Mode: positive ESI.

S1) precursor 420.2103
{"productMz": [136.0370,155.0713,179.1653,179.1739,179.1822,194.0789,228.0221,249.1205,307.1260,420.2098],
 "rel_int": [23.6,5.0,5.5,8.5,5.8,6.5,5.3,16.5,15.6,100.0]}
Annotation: Not annotated. Observed at 9.2 min.

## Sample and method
Method: positive ionization, MS/MS, C18 HPLC-HRMS
Run type: pooled QC
Dataset: Comparative metabolomics with Metaboseek reveals functions of peroxisomal alpha-oxidation in C. elegans
